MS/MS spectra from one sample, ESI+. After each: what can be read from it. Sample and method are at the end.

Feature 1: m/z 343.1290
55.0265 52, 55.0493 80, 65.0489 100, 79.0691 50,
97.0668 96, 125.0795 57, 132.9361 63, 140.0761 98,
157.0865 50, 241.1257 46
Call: Unknown. RT 1.0 min.

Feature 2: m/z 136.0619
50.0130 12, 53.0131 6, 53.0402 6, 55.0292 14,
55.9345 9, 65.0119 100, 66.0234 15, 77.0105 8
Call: The ion is C5H6N5+. Possibly formed in the source. (p = 1.00). RT 0.6 min.
Assigned peaks: m/z 65.0119 C3HN2+ (loss of C2H5N3); m/z 55.0292 C2H3N2+ (loss of C3H3N3); m/z 53.0131 C2HN2+ (loss of C3H5N3)

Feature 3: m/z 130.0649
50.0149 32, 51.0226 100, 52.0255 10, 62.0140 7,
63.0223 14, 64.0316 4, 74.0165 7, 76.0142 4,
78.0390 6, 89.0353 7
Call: Formula C9H7N, ion [M+H]+. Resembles Quinoline (c1ccc2ncccc2c1) but not peak for peak; possibly an isomer. Compound class: Organoheterocyclic compounds / Quinolines and derivatives. RT 1.4 min.
Assigned peaks: m/z 63.0223 C5H3+ (loss of C4H5N); m/z 51.0226 C4H3+ (loss of C5H5N)

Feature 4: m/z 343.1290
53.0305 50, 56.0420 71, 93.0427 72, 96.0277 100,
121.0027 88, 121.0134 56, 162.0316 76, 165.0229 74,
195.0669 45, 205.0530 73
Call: Unassigned. RT 1.0 min.

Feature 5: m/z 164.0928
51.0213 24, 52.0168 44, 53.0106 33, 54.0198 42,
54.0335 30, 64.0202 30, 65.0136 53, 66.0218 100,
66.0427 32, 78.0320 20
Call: Likely formula C7H9N5 ([M+H]+, ion C7H10N5+). (p = 0.94). RT 0.6 min.
Assigned peaks: m/z 78.0320 C5H4N+ (loss of C2H6N4); m/z 65.0136 C3HN2+ (loss of C4H9N3); m/z 54.0335 C3H4N+; m/z 52.0168 C3H2N+; m/z 51.0213 C4H3+
Possible structures (probability): 6-dimethylaminopurine, CN(C)c1ncnc2nc[nH]c12 as [M+H]+: 0.43; 3,9-dimethyladenine, Cn1cnc2c(N)nc[n+](C)c21 as [M]+: 0.09; CN1N=N[N-][NH+]1c1ccccc1 as [M+H]+: 0.05; not listed: 0.43

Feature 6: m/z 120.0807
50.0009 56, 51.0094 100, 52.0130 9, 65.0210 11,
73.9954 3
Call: The ion is C8H10N+. (p = 0.99). RT 1.2 min.
Assigned peaks: m/z 50.0009 C3N+ (loss of C5H10)

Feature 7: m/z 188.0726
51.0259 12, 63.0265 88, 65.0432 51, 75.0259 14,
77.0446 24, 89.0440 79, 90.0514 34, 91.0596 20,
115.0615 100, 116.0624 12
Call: Unknown. RT 1.2 min.

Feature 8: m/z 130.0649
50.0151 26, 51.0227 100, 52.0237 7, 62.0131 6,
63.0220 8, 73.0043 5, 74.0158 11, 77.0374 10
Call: C9H7N, seen as [M+H]+. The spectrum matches Quinoline, c1ccc2ncccc2c1 (MSI level 2). (Organoheterocyclic compounds / Quinolines and derivatives). RT 1.3 min.
Assigned peaks: m/z 77.0374 C6H5+ phenyl; m/z 63.0220 C5H3+ (loss of C4H5N); m/z 51.0227 C4H3+ (loss of C5H5N)

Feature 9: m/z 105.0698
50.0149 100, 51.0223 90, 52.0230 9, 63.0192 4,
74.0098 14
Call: The ion is C8H9+. (p = 1.00). RT 1.4 min.
Assigned peaks: m/z 51.0223 C4H3+ (loss of C4H6)

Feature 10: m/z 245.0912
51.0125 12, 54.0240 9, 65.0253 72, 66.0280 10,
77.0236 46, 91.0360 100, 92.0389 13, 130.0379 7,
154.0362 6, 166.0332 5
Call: Unknown. RT 0.9 min.

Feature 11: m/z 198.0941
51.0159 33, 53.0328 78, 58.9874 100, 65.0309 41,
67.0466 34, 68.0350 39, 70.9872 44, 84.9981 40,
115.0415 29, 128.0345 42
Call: Unknown. RT 1.1 min.

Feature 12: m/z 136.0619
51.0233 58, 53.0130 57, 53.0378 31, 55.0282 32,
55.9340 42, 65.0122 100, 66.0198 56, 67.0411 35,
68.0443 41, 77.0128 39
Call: The ion is C5H6N5+. (p = 0.95). RT 0.6 min.
Assigned peaks: m/z 77.0128 C4HN2+ (loss of CH5N3); m/z 65.0122 C3HN2+ (loss of C2H5N3); m/z 55.0282 C2H3N2+ (loss of C3H3N3); m/z 53.0130 C2HN2+ (loss of C3H5N3)

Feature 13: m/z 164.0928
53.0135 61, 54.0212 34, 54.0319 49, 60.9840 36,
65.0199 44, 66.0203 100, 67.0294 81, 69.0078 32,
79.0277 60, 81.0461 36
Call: Likely formula C7H9N5 ([M+H]+, ion C7H10N5+). (p = 0.94). RT 0.6 min.
Assigned peaks: m/z 81.0461 C4H5N2+ (loss of C3H5N3); m/z 79.0277 C4H3N2+ (loss of C3H7N3); m/z 67.0294 C3H3N2+ (loss of C4H7N3); m/z 53.0135 C2HN2+
Possible structures (probability): 6-dimethylaminopurine, CN(C)c1ncnc2nc[nH]c12 as [M+H]+: 0.25; 3,9-dimethyladenine, Cn1cnc2c(N)nc[n+](C)c21 as [M]+: 0.11; not listed: 0.64

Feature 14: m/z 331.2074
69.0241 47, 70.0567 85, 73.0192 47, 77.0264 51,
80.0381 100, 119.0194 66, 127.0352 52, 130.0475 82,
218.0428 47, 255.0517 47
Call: No confident match or formula. RT 1.4 min.

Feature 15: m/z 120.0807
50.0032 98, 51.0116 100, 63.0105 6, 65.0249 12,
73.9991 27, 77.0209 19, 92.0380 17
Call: The ion is C8H10N+. (p = 0.99). RT 1.2 min.
Assigned peaks: m/z 50.0032 C3N+ (loss of C5H10)

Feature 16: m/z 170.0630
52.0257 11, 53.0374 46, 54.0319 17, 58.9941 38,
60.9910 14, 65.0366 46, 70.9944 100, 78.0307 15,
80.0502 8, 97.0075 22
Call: The ion is C8H12NOS+. (p = 0.94). RT 0.7 min.
Assigned peaks: m/z 80.0502 C5H6N+ (loss of C3H6OS); m/z 70.9944 C3H3S+ (loss of C5H9NO); m/z 58.9941 C2H3S+; m/z 53.0374 C4H5+

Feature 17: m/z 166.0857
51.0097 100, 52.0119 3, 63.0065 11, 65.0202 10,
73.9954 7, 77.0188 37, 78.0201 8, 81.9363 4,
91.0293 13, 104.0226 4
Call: Likely formula C9H11NO2 ([M+H]+, ion C9H12NO2+). (p = 0.90). RT 1.6 min.
Possible structures for C9H11NO2 [M+H]+ (probability): 4-(Dimethylamino)benzoic acid, CN(C)c1ccc(C(=O)O)cc1: 0.17; Phenylalanine, NC(Cc1ccccc1)C(=O)O: 0.11; Methyl 2-(methylamino)benzoate, CNc1ccccc1C(=O)OC: 0.03; not listed: 0.69

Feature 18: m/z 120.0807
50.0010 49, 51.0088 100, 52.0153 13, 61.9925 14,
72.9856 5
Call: The ion is C8H10N+. (p = 0.99). RT 1.5 min.
Assigned peaks: m/z 50.0010 C3N+ (loss of C5H10)

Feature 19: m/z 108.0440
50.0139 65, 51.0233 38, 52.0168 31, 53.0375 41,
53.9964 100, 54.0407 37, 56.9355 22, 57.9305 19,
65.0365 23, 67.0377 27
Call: Likely formula C6H5NO ([M+H]+, ion C6H6NO+). (p = 0.91). RT 0.4 min.
Assigned peaks: m/z 53.9964 C2NO+ (loss of C4H6); m/z 53.0375 C4H5+ (loss of C2HNO); m/z 52.0168 C3H2N+ (loss of C3H4O); m/z 51.0233 C4H3+ (loss of C2H3NO)
Possible structures for C6H5NO [M+H]+ (probability): 5-methylidenepyridin-2-one, C=C1C=CC(=O)N=C1: 0.05; C=CC=CC(=O)C#N (in silico): 0.03; 3-methylidenepyridin-2-one, C=C1C=CC=NC1=O: 0.03; not listed: 0.89

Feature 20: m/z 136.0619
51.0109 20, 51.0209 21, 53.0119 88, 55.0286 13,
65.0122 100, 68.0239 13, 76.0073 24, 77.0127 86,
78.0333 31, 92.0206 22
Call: The ion is C5H6N5+. Possibly formed in the source. (p = 1.00). RT 0.6 min.
Assigned peaks: m/z 77.0127 C4HN2+ (loss of CH5N3); m/z 65.0122 C3HN2+ (loss of C2H5N3); m/z 55.0286 C2H3N2+ (loss of C3H3N3); m/z 53.0119 C2HN2+ (loss of C3H5N3)

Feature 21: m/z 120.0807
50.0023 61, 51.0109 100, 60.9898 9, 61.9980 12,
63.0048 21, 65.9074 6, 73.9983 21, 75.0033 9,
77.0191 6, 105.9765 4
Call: The ion is C8H10N+. (p = 0.99). RT 1.5 min.
Assigned peaks: m/z 50.0023 C3N+ (loss of C5H10)

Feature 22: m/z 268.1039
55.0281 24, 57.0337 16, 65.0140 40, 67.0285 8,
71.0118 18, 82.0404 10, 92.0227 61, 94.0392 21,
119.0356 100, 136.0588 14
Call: [M+H]+ of C10H13N5O4. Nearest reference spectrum Adenosine, Nc1ncnc2c1ncn2C1OC(CO)C(O)C1O; the fit is partial, so an isomer is as likely. Compound class: Nucleosides, nucleotides, and analogues / Purine nucleosides. RT 0.5 min.
Assigned peaks: m/z 119.0356 C5H3N4+; m/z 92.0227 C4H2N3+; m/z 71.0118 C3H3O2+; m/z 67.0285 C3H3N2+; m/z 65.0140 C3HN2+; m/z 55.0281 C2H3N2+

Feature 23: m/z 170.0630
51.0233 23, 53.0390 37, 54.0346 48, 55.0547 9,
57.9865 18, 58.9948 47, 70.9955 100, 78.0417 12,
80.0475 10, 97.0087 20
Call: Likely formula C8H11NOS ([M+H]+, ion C8H12NOS+). (p = 0.81). RT 0.7 min.
Assigned peaks: m/z 97.0087 C5H5S+ (loss of C3H7NO); m/z 70.9955 C3H3S+ (loss of C5H9NO); m/z 58.9948 C2H3S+; m/z 55.0547 C4H7+; m/z 54.0346 C3H4N+; m/z 53.0390 C4H5+; m/z 51.0233 C4H3+

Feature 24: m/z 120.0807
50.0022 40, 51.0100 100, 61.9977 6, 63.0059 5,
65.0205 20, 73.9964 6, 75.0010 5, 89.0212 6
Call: The ion is C8H10N+. (p = 0.99). RT 1.6 min.
Assigned peaks: m/z 50.0022 C3N+ (loss of C5H10)

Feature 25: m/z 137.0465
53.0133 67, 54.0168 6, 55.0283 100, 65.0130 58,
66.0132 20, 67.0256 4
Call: Likely formula C5H4N4O ([M+H]+, ion C5H5N4O+). (p = 0.98). RT 0.5 min.
Assigned peaks: m/z 65.0130 C3HN2+ (loss of C2H4N2O); m/z 55.0283 C2H3N2+ (loss of C3H2N2O); m/z 53.0133 C2HN2+ (loss of C3H4N2O)
Possible structures for C5H4N4O [M+H]+ (probability): Allopurinol, Oc1ncnc2n[nH]cc12: 0.30; Hypoxanthine, Oc1ncnc2nc[nH]c12: 0.17; 8H-purin-2-ol, Oc1ncc2c(n1)=NCN=2: 0.15; (5-formyl-2H-imidazol-4-yl)cyanamide, N#CNC1=NCN=C1C=O: 0.14; not listed: 0.24

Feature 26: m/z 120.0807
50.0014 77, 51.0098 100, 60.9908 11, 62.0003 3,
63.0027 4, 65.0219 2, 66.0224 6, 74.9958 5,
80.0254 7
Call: The ion is C8H10N+. (p = 0.99). RT 1.5 min.
Assigned peaks: m/z 50.0014 C3N+ (loss of C5H10)

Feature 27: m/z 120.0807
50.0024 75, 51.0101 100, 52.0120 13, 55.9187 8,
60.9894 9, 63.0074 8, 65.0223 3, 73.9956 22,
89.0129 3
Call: The ion is C8H10N+. (p = 0.99). RT 1.3 min.
Assigned peaks: m/z 50.0024 C3N+ (loss of C5H10)

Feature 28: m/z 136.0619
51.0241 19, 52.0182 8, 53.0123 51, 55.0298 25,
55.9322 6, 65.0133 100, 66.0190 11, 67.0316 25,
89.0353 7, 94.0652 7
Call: The ion is C5H6N5+. Possibly formed in the source. (p = 1.00). RT 0.5 min.
Assigned peaks: m/z 65.0133 C3HN2+ (loss of C2H5N3); m/z 55.0298 C2H3N2+ (loss of C3H3N3); m/z 53.0123 C2HN2+ (loss of C3H5N3); m/z 52.0182 C3H2N+ (loss of C2H4N4)

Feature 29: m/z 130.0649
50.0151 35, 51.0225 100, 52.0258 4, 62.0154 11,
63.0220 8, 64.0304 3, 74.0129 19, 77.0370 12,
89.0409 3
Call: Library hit: Quinoline; C9H7N; [M+H]+; c1ccc2ncccc2c1. Compound class: Organoheterocyclic compounds > Quinolines and derivatives. RT 1.4 min.
Assigned peaks: m/z 77.0370 C6H5+ phenyl; m/z 63.0220 C5H3+ (loss of C4H5N); m/z 51.0225 C4H3+ (loss of C5H5N)

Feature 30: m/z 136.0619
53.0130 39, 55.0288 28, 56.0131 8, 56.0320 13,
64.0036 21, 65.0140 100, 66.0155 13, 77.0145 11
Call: The ion is C5H6N5+. Possibly formed in the source. (p = 1.00). RT 0.5 min.
Assigned peaks: m/z 77.0145 C4HN2+ (loss of CH5N3); m/z 65.0140 C3HN2+ (loss of C2H5N3); m/z 55.0288 C2H3N2+ (loss of C3H3N3); m/z 53.0130 C2HN2+ (loss of C3H5N3)

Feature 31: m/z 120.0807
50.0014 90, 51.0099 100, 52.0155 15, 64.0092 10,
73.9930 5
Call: The ion is C8H10N+. (p = 0.99). RT 1.2 min.
Assigned peaks: m/z 50.0014 C3N+ (loss of C5H10)

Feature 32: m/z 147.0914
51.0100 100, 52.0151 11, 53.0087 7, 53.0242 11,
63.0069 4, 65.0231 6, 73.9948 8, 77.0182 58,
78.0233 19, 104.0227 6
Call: The ion is C9H11N2+. Another ion of the same compound would help confirm this. (p = 0.97). RT 0.9 min.

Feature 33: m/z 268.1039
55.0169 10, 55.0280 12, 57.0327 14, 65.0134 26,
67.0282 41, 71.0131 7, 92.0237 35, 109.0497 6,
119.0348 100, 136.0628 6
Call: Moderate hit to Adenosine, Nc1ncnc2c1ncn2C1OC(CO)C(O)C1O; C10H13N5O4 as [M+H]+. The formula is firmer than the structure. Class: Nucleosides, nucleotides, and analogues > Purine nucleosides. RT 0.5 min.
Assigned peaks: m/z 92.0237 C4H2N3+; m/z 71.0131 C3H3O2+; m/z 67.0282 C3H3N2+; m/z 65.0134 C3HN2+; m/z 55.0280 C2H3N2+

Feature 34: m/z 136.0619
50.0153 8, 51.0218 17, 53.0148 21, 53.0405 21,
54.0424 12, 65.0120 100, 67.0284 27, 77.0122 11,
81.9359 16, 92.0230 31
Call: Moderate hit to Adenine, Nc1nc[nH]c2ncnc1-2; C5H5N5 as [M+H]+. The formula is firmer than the structure. Class: Organoheterocyclic compounds / Imidazopyrimidines. RT 0.6 min.
Assigned peaks: m/z 92.0230 C4H2N3+ (loss of CH4N2); m/z 77.0122 C4HN2+ (loss of CH5N3); m/z 67.0284 C3H3N2+ (loss of C2H3N3); m/z 65.0120 C3HN2+ (loss of C2H5N3); m/z 53.0148 C2HN2+ (loss of C3H5N3)

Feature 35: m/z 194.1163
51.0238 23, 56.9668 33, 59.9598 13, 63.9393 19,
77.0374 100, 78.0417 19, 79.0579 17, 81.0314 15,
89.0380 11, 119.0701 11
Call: The ion is C11H16NO2+. (p = 0.99). RT 0.3 min.
Assigned peaks: m/z 89.0380 C7H5+; m/z 77.0374 C6H5+; m/z 51.0238 C4H3+

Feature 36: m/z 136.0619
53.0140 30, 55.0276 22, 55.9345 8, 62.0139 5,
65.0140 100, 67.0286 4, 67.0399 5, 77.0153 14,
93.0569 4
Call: The ion is C5H6N5+. (p = 1.00). RT 0.5 min.
Assigned peaks: m/z 67.0286 C3H3N2+ (loss of C2H3N3); m/z 65.0140 C3HN2+ (loss of C2H5N3); m/z 55.0276 C2H3N2+ (loss of C3H3N3); m/z 53.0140 C2HN2+ (loss of C3H5N3)

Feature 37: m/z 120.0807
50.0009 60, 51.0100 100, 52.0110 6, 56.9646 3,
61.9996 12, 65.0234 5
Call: The ion is C8H10N+. (p = 0.99). RT 1.3 min.
Assigned peaks: m/z 50.0009 C3N+ (loss of C5H10)

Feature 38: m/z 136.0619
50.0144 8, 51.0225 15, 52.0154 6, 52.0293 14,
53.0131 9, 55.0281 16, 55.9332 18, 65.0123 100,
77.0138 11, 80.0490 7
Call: The ion is C5H6N5+. (p = 1.00). RT 0.6 min.
Assigned peaks: m/z 77.0138 C4HN2+ (loss of CH5N3); m/z 65.0123 C3HN2+ (loss of C2H5N3); m/z 55.0281 C2H3N2+ (loss of C3H3N3); m/z 53.0131 C2HN2+ (loss of C3H5N3)

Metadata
Organism: Antarctic bacteria
Mass spectrometer: Agilent QTOF
Sample metadata: medium: YES
Project: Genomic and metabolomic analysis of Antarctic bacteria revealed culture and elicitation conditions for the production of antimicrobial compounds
